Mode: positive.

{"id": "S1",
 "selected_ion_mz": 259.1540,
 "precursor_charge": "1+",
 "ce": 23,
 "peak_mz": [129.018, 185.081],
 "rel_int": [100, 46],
 "label": ["C5H5O4+", "C9H13O4+"]}
ID: C13H23O5+; most likely C13H22O5 as [M+H]+. No structure assigned. Class: Keto acids and derivatives. Elutes at 244 s.
Chance of each structure for C13H22O5 [M+H]+: bis(2-methylpropyl) 3-oxopentanedioate, CC(C)COC(=O)CC(=O)CC(=O)OCC(C)C: 0.07; dibutyl 3-oxopentanedioate, CCCCOC(=O)CC(=O)CC(=O)OCCCC: 0.07; dibutyl 2-acetylpropanedioate, CCCCOC(=O)C(C(C)=O)C(=O)OCCCC: 0.06; bis(2-methylpropyl) 2-acetylpropanedioate, CC(=O)C(C(=O)OCC(C)C)C(=O)OCC(C)C: 0.05; not listed: 0.75

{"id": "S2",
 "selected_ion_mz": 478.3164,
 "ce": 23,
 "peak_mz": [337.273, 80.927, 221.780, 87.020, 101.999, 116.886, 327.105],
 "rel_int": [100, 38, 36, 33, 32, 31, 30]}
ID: No confident match or formula. Elutes at 260 s.

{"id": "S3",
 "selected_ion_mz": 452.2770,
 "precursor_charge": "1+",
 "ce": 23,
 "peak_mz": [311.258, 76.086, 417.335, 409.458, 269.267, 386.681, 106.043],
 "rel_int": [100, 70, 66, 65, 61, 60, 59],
 "label": ["C19H35O3+", "", "", "", "", "", ""]}
ID: LPE 16:1, C21H42NO7P, [M+H]+; lysophosphatidylethanolamine by its class-specific fragments. Elutes at 209 s.

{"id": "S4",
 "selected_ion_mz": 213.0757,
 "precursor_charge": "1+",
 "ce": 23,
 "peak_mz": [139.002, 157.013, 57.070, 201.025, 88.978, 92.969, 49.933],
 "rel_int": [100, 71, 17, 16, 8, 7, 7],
 "label": ["", "C6H5O5+", "C4H9+", "", "", "", ""]}
ID: C10H13O5+; most likely C10H12O5 as [M+H]+. No structure assigned. Elutes at 251 s.
Chance of each structure for C10H12O5 [M+H]+: 2-butoxycarbonylfuran-3-carboxylic acid, CCCCOC(=O)c1occc1C(=O)O: 0.09; 3-butoxycarbonylfuran-2-carboxylic acid, CCCCOC(=O)c1ccoc1C(=O)O: 0.03; not listed: 0.88

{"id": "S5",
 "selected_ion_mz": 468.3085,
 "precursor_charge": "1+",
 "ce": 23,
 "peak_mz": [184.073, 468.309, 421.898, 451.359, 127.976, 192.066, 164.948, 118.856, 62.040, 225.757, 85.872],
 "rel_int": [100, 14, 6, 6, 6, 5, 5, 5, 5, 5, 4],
 "label": ["C5H15NO4P+", "C22H47NO7P+ precursor", "", "", "", "C10H10NO3+", "", "", "", "", ""]}
ID: Composition C22H47NO7P+; not identified further. Class: Glycerophospholipids. Elutes at 178 s.

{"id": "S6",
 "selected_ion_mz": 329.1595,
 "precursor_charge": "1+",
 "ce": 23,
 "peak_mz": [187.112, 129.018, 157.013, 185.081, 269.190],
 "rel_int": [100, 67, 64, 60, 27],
 "label": ["C13H15O+", "C5H5O4+", "C6H5O5+", "C9H13O4+", ""]}
ID: Best ion formula, uncertain: C16H25O7+. Elutes at 239 s.
Chance of each structure for C16H26O8 [M+H-H2O]+: CCCCOC(=O)CC(O)(CC(=O)OC(C)=O)C(=O)OCCCC: 0.06; CCCCOC(=O)CC(O)(CC(=O)OCCCC)C(=O)OC(C)=O: 0.04; not listed: 0.90

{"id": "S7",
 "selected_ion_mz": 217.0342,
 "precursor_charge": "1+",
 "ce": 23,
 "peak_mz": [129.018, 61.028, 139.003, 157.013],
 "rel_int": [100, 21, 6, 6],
 "label": ["C5H5O4+", "C2H5O2+", "", "C6H5O5+"]}
ID: Composition C8H9O7+; not identified further. Class: Carboxylic acids and derivatives. Elutes at 241 s.

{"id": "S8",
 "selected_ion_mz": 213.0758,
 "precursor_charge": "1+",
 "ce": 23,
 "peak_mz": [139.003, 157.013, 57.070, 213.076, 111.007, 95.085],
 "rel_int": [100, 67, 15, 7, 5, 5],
 "label": ["", "C6H5O5+", "C4H9+", "C10H13O5+ precursor", "C5H3O3+", "C7H11+"]}
ID: C10H13O5+; most likely C10H12O5 as [M+H]+. No structure assigned. Elutes at 273 s.
Chance of each structure for C10H12O5 [M+H]+: 2-butoxycarbonylfuran-3-carboxylic acid, CCCCOC(=O)c1occc1C(=O)O: 0.09; 3-butoxycarbonylfuran-2-carboxylic acid, CCCCOC(=O)c1ccoc1C(=O)O: 0.03; not listed: 0.88

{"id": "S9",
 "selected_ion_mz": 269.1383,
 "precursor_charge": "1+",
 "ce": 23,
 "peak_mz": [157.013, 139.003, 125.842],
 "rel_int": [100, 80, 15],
 "label": ["C6H5O5+", "", ""]}
ID: Composition C14H21O5+; not identified further. Elutes at 243 s.

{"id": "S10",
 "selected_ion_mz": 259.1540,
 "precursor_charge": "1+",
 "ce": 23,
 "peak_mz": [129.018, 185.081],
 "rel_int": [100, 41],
 "label": ["C5H5O4+", "C9H13O4+"]}
ID: C13H23O5+; most likely C13H22O5 as [M+H]+. No structure assigned. Class: Keto acids and derivatives. Elutes at 195 s.
Chance of each structure for C13H22O5 [M+H]+: bis(2-methylpropyl) 3-oxopentanedioate, CC(C)COC(=O)CC(=O)CC(=O)OCC(C)C: 0.06; dibutyl 3-oxopentanedioate, CCCCOC(=O)CC(=O)CC(=O)OCCCC: 0.06; dibutyl 2-acetylpropanedioate, CCCCOC(=O)C(C(C)=O)C(=O)OCCCC: 0.06; bis(2-methylpropyl) 2-acetylpropanedioate, CC(=O)C(C(=O)OCC(C)C)C(=O)OCC(C)C: 0.05; not listed: 0.77

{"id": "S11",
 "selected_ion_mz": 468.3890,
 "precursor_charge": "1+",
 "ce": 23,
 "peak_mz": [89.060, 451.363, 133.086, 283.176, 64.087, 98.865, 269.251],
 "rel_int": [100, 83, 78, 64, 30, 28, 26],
 "label": ["", "C24H51O7+", "", "", "", "", ""]}
ID: C24H54NO7+; most likely C24H50O7 as [M+NH4]+. No structure assigned. Class: Organooxygen compounds. Elutes at 270 s.
Chance of each structure for C24H50O7 [M+NH4]+: Hexaethylene glycol monododecyl ether, CCCCCCCCCCCCOCCOCCOCCOCCOCCOCCO: 0.41; CCCCCCCCCCC(C)OCCOCCOCCOCCOCCOCCO (in silico): 0.04; CCCCCCCC(CCCC)OCCOCCOCCOCCOCCOCCO: 0.03; not listed: 0.52

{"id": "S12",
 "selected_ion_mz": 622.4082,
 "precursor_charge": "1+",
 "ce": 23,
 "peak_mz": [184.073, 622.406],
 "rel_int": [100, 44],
 "label": ["C5H15NO4P+", "C31H61NO9P+ precursor"]}
ID: Composition C31H61NO9P+; not identified further. Class: Glycerophospholipids. Elutes at 280 s.

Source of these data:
Organism: Homo sapiens
Acquired on: Thermo Orbitrap Exploris 240
Preparation in this study: Cells washed with PBS, scraped in cold 50% methanol, lipids extracted twice with chloroform, dried, resuspended in methanol:chloroform:isopropanol 1:1:1; reverse-phase C18 UHPLC, Orbitrap Exploris 240, positive mode, full scan with dd-MS2.
Strain: HFF-hTERT fibroblasts
Treatment: HCMV infection (TB40/E-GFP)
Material: cultured fibroblast cells
Time: 72 hours post infection
Dataset: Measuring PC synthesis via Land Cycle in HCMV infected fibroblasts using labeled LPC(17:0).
